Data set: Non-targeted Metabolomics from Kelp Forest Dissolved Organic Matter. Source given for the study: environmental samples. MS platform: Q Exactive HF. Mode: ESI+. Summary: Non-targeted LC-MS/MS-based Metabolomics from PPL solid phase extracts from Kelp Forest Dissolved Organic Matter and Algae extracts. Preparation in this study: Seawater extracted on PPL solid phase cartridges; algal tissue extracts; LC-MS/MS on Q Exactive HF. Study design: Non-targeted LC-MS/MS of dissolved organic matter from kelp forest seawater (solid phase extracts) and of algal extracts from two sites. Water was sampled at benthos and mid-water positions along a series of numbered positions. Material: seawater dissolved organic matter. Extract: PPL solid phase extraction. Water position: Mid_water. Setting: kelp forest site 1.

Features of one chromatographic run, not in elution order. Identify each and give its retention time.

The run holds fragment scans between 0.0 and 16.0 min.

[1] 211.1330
211.132	819	C12H19O3+ precursor
193.122	104	C12H17O2+ (H2O lost)
179.107	124	C11H15O2+ (CH4O lost)
179.070	60
165.127	112	C11H17O+ (CH2O2 lost)
153.091	737	C9H13O2+ (C3H6O lost)
151.112	271	C10H15O+ (C2H4O2 lost)
151.076	180	C9H11O2+ (C3H8O lost)
141.091	66	C8H13O2+ (C4H6O lost)
137.096	329	C9H13O+ (C3H6O2 lost)
137.060	174	C8H9O2+ (C4H10O lost)
133.101	106	C10H13+ (C2H6O3 lost)
127.076	295	C7H11O2+ (C5H8O lost)
125.096	154	C8H13O+ (C4H6O2 lost)
123.081	999	C8H11O+ (C4H8O2 lost)
119.086	56	C9H11+ (C3H8O3 lost)
111.044	198	C6H7O2+ (C6H12O lost)
109.101	110	C8H13+ (C4H6O3 lost)
109.065	161	C7H9O+ (C5H10O2 lost)
107.086	88	C8H11+ (C4H8O3 lost)
105.070	67	C8H9+ (C4H10O3 lost)
95.086	95	C7H11+ (C5H8O3 lost)
95.050	111	C6H7O+ (C6H12O2 lost)
85.065	233	C5H9O+ (C7H10O2 lost)
83.050	200	C5H7O+ (C7H12O2 lost)
81.070	71	C6H9+ (C6H10O3 lost)
71.050	143	C4H7O+ (C8H12O2 lost)
69.034	89	C4H5O+ (C8H14O2 lost)
Annotation: Ion formula C12H19O3+; adduct and structure open. Estimated probability 1.00. Elutes at 362 s.

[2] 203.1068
203.106	666	C13H15O2+ precursor
185.096	76	C13H13O+ (H2O lost)
185.059	51
175.112	200	C12H15O+ (CO lost)
175.075	199	C11H11O2+ (C2H4 lost)
175.039	53
171.081	63	C12H11O+ (CH4O lost)
161.096	999	C11H13O+ (C2H2O lost)
161.060	84	C10H9O2+ (C3H6 lost)
159.117	76	C12H15+ (CO2 lost)
157.101	194	C12H13+ (CH2O2 lost)
157.064	51	C11H9O+ (C2H6O lost)
147.118	69	C11H15+ (C2O2 lost)
147.081	128	C10H11O+ (C3H4O lost)
147.044	49	C9H7O2+ (C4H8 lost)
146.073	148	C10H10O+•
143.086	242	C11H11+ (C2H4O2 lost)
142.077	68
133.101	131	C10H13+ (C3H2O2 lost)
133.065	67	C9H9O+ (C4H6O lost)
131.086	107	C10H11+ (C3H4O2 lost)
131.049	81	C9H7O+ (C4H8O lost)
129.070	104	C10H9+ (C3H6O2 lost)
128.062	51
119.086	147	C9H11+ (C4H4O2 lost)
115.055	48	C9H7+ (C4H8O2 lost)
105.070	151	C8H9+ (C5H6O2 lost)
91.055	105	C7H7+ (C6H8O2 lost)
Annotation: Ion formula C13H15O2+; adduct and structure open. Estimated probability 1.00. Elutes at 350 s.

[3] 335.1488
335.149	893	C18H23O6+ precursor
303.125	449
289.144	410	C17H21O4+ (CH2O2 lost)
275.128	782	C16H19O4+ (C2H4O2 lost)
275.092	545	C15H15O5+ (C3H8O lost)
257.117	794	C16H17O3+ (C2H6O3 lost)
257.081	410	C15H13O4+ (C3H10O2 lost)
247.097	389	C14H15O4+ (C4H8O2 lost)
243.102	633	C15H15O3+ (C3H8O3 lost)
243.065	455
229.122	798	C15H17O2+ (C3H6O4 lost)
229.085	573	C14H13O3+ (C4H10O3 lost)
215.107	999	C14H15O2+ (C4H8O4 lost)
215.071	551	C13H11O3+ (C5H12O3 lost)
211.112	445	C15H15O+ (C3H8O5 lost)
201.126	499
201.091	884	C13H13O2+ (C5H10O4 lost)
197.096	479	C14H13O+ (C4H10O5 lost)
187.112	765	C13H15O+ (C5H8O5 lost)
187.075	639	C12H11O2+ (C6H12O4 lost)
185.096	401	C13H13O+ (C5H10O5 lost)
175.075	398	C11H11O2+ (C7H12O4 lost)
173.096	690	C12H13O+ (C6H10O5 lost)
159.117	519	C12H15+ (C6H8O6 lost)
159.081	629	C11H11O+ (C7H12O5 lost)
157.101	435	C12H13+ (C6H10O6 lost)
145.101	415	C11H13+ (C7H10O6 lost)
143.085	431	C11H11+ (C7H12O6 lost)
Annotation: Ion formula C18H23O6+; adduct and structure open. Estimated probability 1.00. Elutes at 339 s.

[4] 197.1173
197.117	242	C11H17O3+ precursor
179.107	90	C11H15O2+ (H2O lost)
169.101	36
165.091	220	C10H13O2+ (CH4O lost)
165.055	35
147.081	168	C10H11O+ (CH6O2 lost)
141.070	23
137.096	999	C9H13O+ (C2H4O2 lost)
137.060	106	C8H9O2+ (C3H8O lost)
133.101	20
123.081	305	C8H11O+ (C3H6O2 lost)
123.044	32
121.101	21
121.065	51	C8H9O+ (C3H8O2 lost)
119.086	337	C9H11+ (C2H6O3 lost)
109.101	119	C8H13+ (C3H4O3 lost)
109.065	173	C7H9O+ (C4H8O2 lost)
107.086	28
105.070	280	C8H9+ (C3H8O3 lost)
95.086	162	C7H11+ (C4H6O3 lost)
95.050	54	C6H7O+ (C5H10O2 lost)
93.070	87	C7H9+ (C4H8O3 lost)
91.055	51	C7H7+ (C4H10O3 lost)
81.070	47	C6H9+ (C5H8O3 lost)
79.055	23
69.034	31
67.055	49	C5H7+ (C6H10O3 lost)
55.019	31
Annotation: Ion formula C11H17O3+; adduct and structure open. Estimated probability 1.00. Elutes at 317 s.

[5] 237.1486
237.149	999	C14H21O3+ precursor
219.138	173	C14H19O2+ (H2O lost)
205.086	140
205.050	121
191.107	180	C12H15O2+ (C2H6O lost)
181.086	250	C10H13O3+ (C4H8 lost)
177.127	189	C12H17O+ (C2H4O2 lost)
177.091	517	C11H13O2+ (C3H8O lost)
177.055	301
163.111	123
163.076	385	C10H11O2+ (C4H10O lost)
159.117	395	C12H15+ (C2H6O3 lost)
159.081	141	C11H11O+ (C3H10O2 lost)
149.096	388	C10H13O+ (C4H8O2 lost)
149.060	184	C9H9O2+ (C5H12O lost)
145.101	98	C11H13+ (C3H8O3 lost)
137.060	110	C8H9O2+ (C6H12O lost)
135.081	344	C9H11O+ (C5H10O2 lost)
133.101	123	C10H13+ (C4H8O3 lost)
131.086	239	C10H11+ (C4H10O3 lost)
121.101	217	C9H13+ (C5H8O3 lost)
121.065	224	C8H9O+ (C6H12O2 lost)
119.086	126	C9H11+ (C5H10O3 lost)
117.071	91	C9H9+ (C5H12O3 lost)
109.065	111	C7H9O+ (C7H12O2 lost)
107.086	167	C8H11+ (C6H10O3 lost)
105.070	122	C8H9+ (C6H12O3 lost)
93.070	197	C7H9+ (C7H12O3 lost)
Annotation: Ion formula C14H21O3+; adduct and structure open. Estimated probability 1.00. Elutes at 354 s.

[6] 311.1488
265.143	556	C15H21O4+ (CH2O2 lost)
261.112	174	C15H17O4+ (CH6O2 lost)
251.126	176
233.117	999	C14H17O3+ (C2H6O3 lost)
219.100	248
219.066	173
215.107	306	C14H15O2+ (C2H8O4 lost)
205.122	628	C13H17O2+ (C3H6O4 lost)
205.087	260	C12H13O3+ (C4H10O3 lost)
201.092	186	C13H13O2+ (C3H10O4 lost)
191.106	347	C12H15O2+ (C4H8O4 lost)
191.070	345	C11H11O3+ (C5H12O3 lost)
187.112	355	C13H15O+ (C3H8O5 lost)
177.091	215	C11H13O2+ (C5H10O4 lost)
177.055	169	C10H9O3+ (C6H14O3 lost)
175.075	149	C11H11O2+ (C5H12O4 lost)
173.096	264	C12H13O+ (C4H10O5 lost)
163.075	247	C10H11O2+ (C6H12O4 lost)
159.117	185	C12H15+ (C4H8O6 lost)
159.081	185	C11H11O+ (C5H12O5 lost)
149.060	159	C9H9O2+ (C7H14O4 lost)
147.080	151	C10H11O+ (C6H12O5 lost)
145.101	204	C11H13+ (C5H10O6 lost)
137.060	178	C8H9O2+ (C8H14O4 lost)
135.081	158	C9H11O+ (C7H12O5 lost)
119.086	156	C9H11+ (C7H12O6 lost)
109.065	154	C7H9O+
83.050	327	C5H7O+
Annotation: C16H23O6+; most likely C16H22O6 as [M+H]+. No structure assigned. Estimated probability 0.93. Elutes at 337 s.

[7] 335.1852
335.185	999	C19H27O5+ precursor
275.128	178	C16H19O4+ (C3H8O lost)
257.118	190	C16H17O3+ (C3H10O2 lost)
243.102	192
229.122	242	C15H17O2+ (C4H10O3 lost)
229.086	173
215.107	286	C14H15O2+ (C5H12O3 lost)
215.070	181
201.127	181	C14H17O+ (C5H10O4 lost)
201.091	231	C13H13O2+ (C6H14O3 lost)
187.112	265	C13H15O+ (C6H12O4 lost)
173.096	289	C12H13O+ (C7H14O4 lost)
167.070	407	C9H11O3+ (C10H16O2 lost)
159.117	183	C12H15+ (C7H12O5 lost)
159.081	288	C11H11O+ (C8H16O4 lost)
157.101	190	C12H13+ (C7H14O5 lost)
149.096	178	C10H13O+ (C9H14O4 lost)
147.081	213	C10H11O+ (C9H16O4 lost)
145.101	171	C11H13+ (C8H14O5 lost)
131.086	177	C10H11+
121.065	570	C8H9O+
119.086	665	C9H11+
119.049	178	C8H7O+
109.065	235	C7H9O+
107.086	234	C8H11+
107.049	190	C7H7O+
105.070	256	C8H9+
81.070	240	C6H9+
Annotation: Ion formula C19H27O5+; adduct and structure open. Estimated probability 1.00. Elutes at 360 s.

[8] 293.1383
293.140	665	C16H21O5+ precursor
261.111	365
247.133	346	C15H19O3+ (CH2O2 lost)
233.118	892	C14H17O3+ (C2H4O2 lost)
233.082	698	C13H13O4+ (C3H8O lost)
219.101	529	C13H15O3+ (C3H6O2 lost)
215.107	787	C14H15O2+ (C2H6O3 lost)
215.071	383	C13H11O3+ (C3H10O2 lost)
205.122	494
205.086	570	C12H13O3+ (C4H8O2 lost)
201.091	608	C13H13O2+ (C3H8O3 lost)
201.055	340
191.106	553	C12H15O2+ (C4H6O3 lost)
191.070	402	C11H11O3+ (C5H10O2 lost)
189.091	372	C12H13O2+ (C4H8O3 lost)
187.112	857	C13H15O+ (C3H6O4 lost)
187.076	617	C12H11O2+ (C4H10O3 lost)
177.091	424	C11H13O2+ (C5H8O3 lost)
173.096	999	C12H13O+ (C4H8O4 lost)
173.060	600	C11H9O2+ (C5H12O3 lost)
161.096	443	C11H13O+ (C5H8O4 lost)
159.117	582	C12H15+ (C4H6O5 lost)
159.080	688	C11H11O+ (C5H10O4 lost)
145.101	667	C11H13+ (C5H8O5 lost)
145.065	435	C10H9O+ (C6H12O4 lost)
131.086	444	C10H11+ (C6H10O5 lost)
119.086	338	C9H11+ (C7H10O5 lost)
117.070	337	C9H9+ (C7H12O5 lost)
Annotation: Ion formula C16H21O5+; adduct and structure open. Estimated probability 1.00. Elutes at 335 s.

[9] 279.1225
279.124	493	C15H19O5+ precursor
247.096	430	C14H15O4+ (CH4O lost)
233.116	334
219.138	374
219.101	999	C13H15O3+ (C2H4O2 lost)
219.065	594	C12H11O4+ (C3H8O lost)
205.121	327
205.086	474	C12H13O3+ (C3H6O2 lost)
201.126	291
201.091	620	C13H13O2+ (C2H6O3 lost)
191.107	698	C12H15O2+ (C3H4O3 lost)
191.070	453	C11H11O3+ (C4H8O2 lost)
187.112	472	C13H15O+ (C2H4O4 lost)
187.075	471	C12H11O2+ (C3H8O3 lost)
177.091	587	C11H13O2+ (C4H6O3 lost)
175.112	336	C12H15O+ (C3H4O4 lost)
173.132	293	C13H17+ (C2H2O5 lost)
173.096	912	C12H13O+ (C3H6O4 lost)
163.075	380	C10H11O2+ (C5H8O3 lost)
159.117	344	C12H15+ (C3H4O5 lost)
159.081	766	C11H11O+ (C4H8O4 lost)
149.096	834	C10H13O+ (C5H6O4 lost)
145.101	632	C11H13+ (C4H6O5 lost)
145.065	382	C10H9O+ (C5H10O4 lost)
135.081	340	C9H11O+ (C6H8O4 lost)
131.086	558	C10H11+ (C5H8O5 lost)
119.086	396	C9H11+ (C6H8O5 lost)
105.070	313	C8H9+ (C7H10O5 lost)
Annotation: Ion formula C15H19O5+; adduct and structure open. Estimated probability 1.00. Elutes at 338 s.

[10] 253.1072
253.107	389	C13H17O5+ precursor
221.081	316	C12H13O4+ (CH4O lost)
193.122	138
193.086	845	C11H13O3+ (C2H4O2 lost)
193.051	179
189.128	149
179.106	155	C11H15O2+ (C2H2O3 lost)
179.070	227	C10H11O3+ (C3H6O2 lost)
175.112	219	C12H15O+ (CH2O4 lost)
175.075	248	C11H11O2+ (C2H6O3 lost)
165.091	245	C10H13O2+ (C3H4O3 lost)
165.056	120	C9H9O3+ (C4H8O2 lost)
161.060	248	C10H9O2+ (C3H8O3 lost)
153.055	999	C8H9O3+ (C5H8O2 lost)
151.075	291	C9H11O2+ (C4H6O3 lost)
147.117	150	C11H15+ (C2H2O5 lost)
147.080	311	C10H11O+ (C3H6O4 lost)
137.096	126	C9H13O+ (C4H4O4 lost)
135.081	127	C9H11O+ (C4H6O4 lost)
133.101	162	C10H13+ (C3H4O5 lost)
133.065	356	C9H9O+ (C4H8O4 lost)
123.081	150	C8H11O+ (C5H6O4 lost)
123.044	531	C7H7O2+ (C6H10O3 lost)
119.086	237	C9H11+ (C4H6O5 lost)
107.086	134	C8H11+ (C5H6O5 lost)
105.070	367	C8H9+ (C5H8O5 lost)
99.044	157	C5H7O2+ (C8H10O3 lost)
93.070	115	C7H9+ (C6H8O5 lost)
Annotation: Ion formula C13H17O5+; adduct and structure open. Estimated probability 1.00. Elutes at 342 s.

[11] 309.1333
309.133	640	C16H21O6+ precursor
277.108	429	C15H17O5+ (CH4O lost)
249.111	597
231.102	781	C14H15O3+ (C2H6O3 lost)
227.854	479
221.117	270	C13H17O3+ (C3H4O3 lost)
217.122	358	C14H17O2+ (C2H4O4 lost)
217.086	668	C13H13O3+ (C3H8O3 lost)
203.106	766	C13H15O2+ (C3H6O4 lost)
203.070	443	C12H11O3+ (C4H10O3 lost)
189.091	999	C12H13O2+ (C4H8O4 lost)
189.055	439	C11H9O3+ (C5H12O3 lost)
185.096	313	C13H13O+ (C3H8O5 lost)
175.112	511	C12H15O+ (C4H6O5 lost)
175.075	600	C11H11O2+ (C5H10O4 lost)
171.080	387	C12H11O+ (C4H10O5 lost)
163.076	262	C10H11O2+ (C6H10O4 lost)
161.096	584	C11H13O+ (C5H8O5 lost)
161.060	378	C10H9O2+ (C6H12O4 lost)
159.117	305	C12H15+ (C4H6O6 lost)
157.101	295	C12H13+ (C4H8O6 lost)
147.081	456	C10H11O+ (C6H10O5 lost)
145.101	314	C11H13+ (C5H8O6 lost)
143.085	322	C11H11+ (C5H10O6 lost)
133.101	398	C10H13+ (C6H8O6 lost)
131.086	297	C10H11+ (C6H10O6 lost)
119.086	412	C9H11+ (C7H10O6 lost)
105.070	286	C8H9+
Annotation: C16H21O6+; most likely C16H20O6 as [M+H]+. No structure assigned. Estimated probability 0.86. Elutes at 326 s.

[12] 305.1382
305.138	999	C17H21O5+ precursor
273.113	434	C16H17O4+ (CH4O lost)
259.133	428	C16H19O3+ (CH2O2 lost)
245.117	819	C15H17O3+ (C2H4O2 lost)
245.081	539	C14H13O4+ (C3H8O lost)
231.101	569
227.106	644	C15H15O2+ (C2H6O3 lost)
217.122	574	C14H17O2+ (C3H4O3 lost)
217.086	483	C13H13O3+ (C4H8O2 lost)
213.091	535	C14H13O2+ (C3H8O3 lost)
203.107	535	C13H15O2+ (C4H6O3 lost)
203.071	373	C12H11O3+ (C5H10O2 lost)
199.112	602	C14H15O+ (C3H6O4 lost)
199.076	411	C13H11O2+ (C4H10O3 lost)
189.091	430	C12H13O2+ (C5H8O3 lost)
187.112	314	C13H15O+ (C4H6O4 lost)
185.132	377	C14H17+ (C3H4O5 lost)
185.096	836	C13H13O+ (C4H8O4 lost)
175.076	390	C11H11O2+ (C6H10O3 lost)
173.096	436	C12H13O+ (C5H8O4 lost)
171.117	655	C13H15+ (C4H6O5 lost)
171.080	451	C12H11O+ (C5H10O4 lost)
159.117	313	C12H15+ (C5H6O5 lost)
159.081	354	C11H11O+ (C6H10O4 lost)
157.101	610	C12H13+ (C5H8O5 lost)
147.081	332	C10H11O+ (C7H10O4 lost)
145.101	333	C11H13+ (C6H8O5 lost)
143.086	537	C11H11+ (C6H10O5 lost)
Annotation: Ion formula C17H21O5+; adduct and structure open. Estimated probability 1.00. Elutes at 357 s.

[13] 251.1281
251.127	631	C14H19O4+ precursor
237.040	650
233.117	226	C14H17O3+ (H2O lost)
219.101	461	C13H15O3+ (CH4O lost)
219.064	240
205.122	406	C13H17O2+ (CH2O2 lost)
191.106	999	C12H15O2+ (C2H4O2 lost)
191.070	913	C11H11O3+ (C3H8O lost)
177.091	442	C11H13O2+ (C3H6O2 lost)
177.055	269	C10H9O3+ (C4H10O lost)
175.075	205	C11H11O2+ (C3H8O2 lost)
173.096	443	C12H13O+ (C2H6O3 lost)
173.060	198	C11H9O2+ (C3H10O2 lost)
163.112	400	C11H15O+ (C3H4O3 lost)
163.076	717	C10H11O2+ (C4H8O2 lost)
159.081	290	C11H11O+ (C3H8O3 lost)
149.096	356	C10H13O+ (C4H6O3 lost)
149.060	371	C9H9O2+ (C5H10O2 lost)
147.080	399	C10H11O+ (C4H8O3 lost)
145.101	546	C11H13+ (C3H6O4 lost)
145.065	251	C10H9O+ (C4H10O3 lost)
135.081	403	C9H11O+ (C5H8O3 lost)
131.086	358	C10H11+ (C4H8O4 lost)
121.065	281	C8H9O+ (C6H10O3 lost)
119.086	292	C9H11+ (C5H8O4 lost)
117.070	219	C9H9+ (C5H10O4 lost)
107.086	214	C8H11+ (C6H8O4 lost)
105.070	234	C8H9+ (C6H10O4 lost)
Annotation: C14H19O4+; most likely C14H18O4 as [M+H]+. No structure assigned. Estimated probability 0.83. Elutes at 326 s.

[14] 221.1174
221.117	999	C13H17O3+ precursor
203.106	365	C13H15O2+ (H2O lost)
203.071	113
193.085	144	C11H13O3+ (C2H4 lost)
189.090	138	C12H13O2+ (CH4O lost)
189.055	207
179.107	264	C11H15O2+ (C2H2O lost)
179.070	104	C10H11O3+ (C3H6 lost)
175.112	298	C12H15O+ (CH2O2 lost)
175.076	180	C11H11O2+ (C2H6O lost)
163.075	221	C10H11O2+ (C3H6O lost)
161.096	745	C11H13O+ (C2H4O2 lost)
161.060	474	C10H9O2+ (C3H8O lost)
157.101	174	C12H13+ (CH2O2 + H2O lost)
151.076	148	C9H11O2+ (C4H6O lost)
147.117	150	C11H15+ (C2H2O3 lost)
147.081	282	C10H11O+ (C3H6O2 lost)
137.096	267	C9H13O+ (C4H4O2 lost)
133.101	432	C10H13+ (C3H4O3 lost)
133.065	341	C9H9O+ (C4H8O2 lost)
123.081	180	C8H11O+ (C5H6O2 lost)
121.065	351	C8H9O+ (C5H8O2 lost)
119.086	351	C9H11+ (C4H6O3 lost)
105.070	359	C8H9+ (C5H8O3 lost)
95.086	139	C7H11+ (C6H6O3 lost)
93.070	135	C7H9+ (C6H8O3 lost)
85.029	201	C4H5O2+ (C9H12O lost)
69.034	112	C4H5O+ (C9H12O2 lost)
Annotation: Ion formula C13H17O3+; adduct and structure open. Estimated probability 1.00. Elutes at 319 s.

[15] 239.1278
239.126	142	C13H19O4+ precursor
221.117	261	C13H17O3+ (H2O lost)
203.106	159	C13H15O2+ (2 H2O lost)
197.116	160
179.107	474	C11H15O2+ (C2H4O2 lost)
179.070	283	C10H11O3+ (C3H8O lost)
165.055	146	C9H9O3+ (C4H10O lost)
163.075	242	C10H11O2+ (C3H8O2 lost)
161.096	368	C11H13O+ (C2H6O3 lost)
153.091	133	C9H13O2+ (C4H6O2 lost)
151.076	189	C9H11O2+ (C4H8O2 lost)
139.075	266	C8H11O2+ (C5H8O2 lost)
137.096	586	C9H13O+ (C4H6O3 lost)
135.081	154	C9H11O+ (C4H8O3 lost)
133.101	151	C10H13+ (C3H6O4 lost)
125.096	800	C8H13O+ (C5H6O3 lost)
121.065	195	C8H9O+ (C5H10O3 lost)
119.086	149	C9H11+ (C4H8O4 lost)
113.096	151	C7H13O+ (C6H6O3 lost)
111.044	146	C6H7O2+ (C7H12O2 lost)
109.102	144	C8H13+ (C5H6O4 lost)
109.065	154	C7H9O+ (C6H10O3 lost)
107.086	360	C8H11+ (C5H8O4 lost)
97.065	313	C6H9O+ (C7H10O3 lost)
95.086	336	C7H11+ (C6H8O4 lost)
93.070	153	C7H9+ (C6H10O4 lost)
85.029	999	C4H5O2+ (C9H14O2 lost)
83.050	160	C5H7O+ (C8H12O3 lost)
Annotation: C13H19O4+; most likely C13H18O4 as [M+H]+. No structure assigned. Estimated probability 0.95. Elutes at 318 s.

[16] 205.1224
205.122	808	C13H17O2+ precursor
187.112	440	C13H15O+ (H2O lost)
187.076	58
177.128	52	C12H17O+ (CO lost)
177.091	173	C11H13O2+ (C2H4 lost)
177.055	87
173.096	55	C12H13O+ (CH4O lost)
173.060	72
163.111	65	C11H15O+ (C2H2O lost)
163.075	134	C10H11O2+ (C3H6 lost)
161.096	999	C11H13O+ (C2H4O lost)
159.117	197	C12H15+ (CH2O2 lost)
159.080	153	C11H11O+ (C2H6O lost)
149.096	97	C10H13O+ (C3H4O lost)
149.060	70	C9H9O2+ (C4H8 lost)
145.101	389	C11H13+ (C2H4O2 lost)
145.065	234	C10H9O+ (C3H8O lost)
143.086	411	C11H11+ (C2H6O2 lost)
135.081	116	C9H11O+ (C4H6O lost)
133.101	105	C10H13+ (C3H4O2 lost)
131.086	248	C10H11+ (C3H6O2 lost)
128.062	66
121.065	75	C8H9O+ (C5H8O lost)
119.086	104	C9H11+ (C4H6O2 lost)
117.070	190	C9H9+ (C4H8O2 lost)
107.086	62	C8H11+ (C5H6O2 lost)
105.070	149	C8H9+ (C5H8O2 lost)
91.054	66	C7H7+ (C6H10O2 lost)
Annotation: Ion formula C13H17O2+; adduct and structure open. Estimated probability 1.00. Elutes at 330 s.
